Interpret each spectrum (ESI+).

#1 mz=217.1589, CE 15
{mz 105.0700; height 14; ann C8H9+ loss of C7H12O / mz 115.0555; height 6; ann C9H7+ loss of C6H14O / mz 117.0702; height 9; ann C9H9+ loss of C6H12O / mz 119.0866; height 17; ann C9H11+ loss of C6H10O / mz 121.1019; height 12; ann C9H13+ loss of C6H8O / mz 129.0690; height 4; ann C10H9+ loss of C5H12O / mz 131.0855; height 8; ann C10H11+ loss of C5H10O / mz 133.1016; height 23; ann C10H13+ loss of C5H8O / mz 145.1021; height 13; ann C11H13+ loss of C4H8O / mz 147.0813; height 6; ann C10H11O+ loss of C5H10 / mz 147.1183; height 5; ann C11H15+ loss of C4H6O / mz 155.0855; height 4; ann C12H11+ loss of C3H10O / mz 159.0819; height 4; ann C11H11O+ loss of C4H10 / mz 161.0964; height 5; ann C11H13O+ loss of C4H8 / mz 161.1335; height 8; ann C12H17+ loss of C3H4O / mz 170.1096; height 7 / mz 173.0955; height 9; ann C12H13O+ loss of C3H8 / mz 175.1478; height 6; ann C13H19+ loss of C2H2O / mz 187.1126; height 10; ann C13H15O+ loss of C2H6 / mz 188.1194; height 6 / mz 203.1434; height 100; ann C14H19O+ loss of CH2 / mz 204.1460; height 11}
What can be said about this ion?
The ion is C15H21O+. Elutes at 415 s.

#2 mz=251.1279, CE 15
{mz 105.0694; height 39; ann C8H9+ loss of C6H10O4 / mz 118.0690; height 26 / mz 119.0861; height 23; ann C9H11+ loss of C5H8O4 / mz 121.0658; height 25; ann C8H9O+ loss of C6H10O3 / mz 128.0602; height 23 / mz 128.0635; height 33 / mz 131.0861; height 48; ann C10H11+ loss of C4H8O4 / mz 135.0423; height 27 / mz 135.0470; height 38 / mz 135.1172; height 30; ann C10H15+ loss of C4H4O4 / mz 139.0413; height 45 / mz 143.0866; height 39; ann C11H11+ loss of C3H8O4 / mz 145.1006; height 74; ann C11H13+ loss of C3H6O4 / mz 147.1181; height 27; ann C11H15+ loss of C3H4O4 / mz 153.0551; height 50; ann C8H9O3+ loss of C6H10O / mz 159.1170; height 58; ann C12H15+ loss of C2H4O4 / mz 171.1168; height 67; ann C13H15+ loss of CH4O4 / mz 173.1316; height 60; ann C13H17+ loss of CH2O4 / mz 187.1515; height 31 / mz 199.1469; height 58 / mz 209.1164; height 100; ann C12H17O3+ loss of C2H2O / mz 213.1664; height 38}
Best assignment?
The ion is C14H19O4+. Elutes at 426 s.

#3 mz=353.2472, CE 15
{mz 119.0873; height 22 / mz 131.0864; height 29; ann C10H11+ / mz 143.0848; height 22; ann C11H11+ / mz 145.1020; height 33; ann C11H13+ / mz 155.0860; height 19; ann C12H11+ loss of C12H22O2 / mz 157.1009; height 26; ann C12H13+ loss of C12H20O2 / mz 169.1014; height 39; ann C13H13+ loss of C11H20O2 / mz 181.1029; height 23; ann C14H13+ loss of C10H20O2 / mz 183.1170; height 48; ann C14H15+ loss of C10H18O2 / mz 184.1202; height 20 / mz 197.1357; height 38 / mz 199.1504; height 39 / mz 209.1332; height 23; ann C16H17+ loss of C8H16O2 / mz 213.1651; height 20; ann C16H21+ loss of C8H12O2 / mz 225.1633; height 24; ann C17H21+ loss of C7H12O2 / mz 243.1387; height 100; ann C16H19O2+ loss of C8H14 / mz 285.1842; height 20; ann C19H25O2+ loss of C5H8 / mz 307.2375; height 19 / mz 307.2460; height 31 / mz 308.2451; height 22 / mz 335.2365; height 23; ann C24H31O+ loss of H2O / mz 353.2472; height 67; ann precursor}
Annotation?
The ion is C24H33O2+. Likely class: Steroids and steroid derivatives. Elutes at 430 s.

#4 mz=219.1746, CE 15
{mz 105.0704; height 20; ann C8H9+ loss of C7H14O / mz 106.0739; height 6 / mz 107.0860; height 8; ann C8H11+ loss of C7H12O / mz 117.0695; height 11; ann C9H9+ loss of C6H14O / mz 119.0842; height 8 / mz 119.0881; height 7 / mz 121.1009; height 10; ann C9H13+ loss of C6H10O / mz 128.0636; height 11 / mz 129.0695; height 6 / mz 131.0867; height 11; ann C10H11+ loss of C5H12O / mz 133.1019; height 31; ann C10H13+ loss of C5H10O / mz 143.0866; height 7 / mz 145.1015; height 20; ann C11H13+ loss of C4H10O / mz 147.1163; height 8; ann C11H15+ loss of C4H8O / mz 161.1323; height 10; ann C12H17+ loss of C3H6O / mz 170.1075; height 8 / mz 173.0972; height 11 / mz 175.1481; height 9; ann C13H19+ loss of C2H4O / mz 187.1128; height 11 / mz 203.1437; height 100; ann C14H19O+ loss of CH4 / mz 204.1482; height 14 / mz 219.1744; height 68; ann precursor}
What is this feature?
3,5-Di-tert-butyl-4-hydroxybenzyl alcohol, CC(C)(C)c1cc(CO)cc(C(C)(C)C)c1O; C15H24O2, [M+H-H2O]+. No standard was run. Elutes at 469 s.
Chance of each structure for C15H24O2 [M+H-H2O]+: 3,5-Di-tert-butyl-4-hydroxybenzyl alcohol, CC(C)(C)c1cc(CO)cc(C(C)(C)C)c1O: 100% | other: 0%

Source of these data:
Mass spectrometer: Waters SYNAPT G2-S
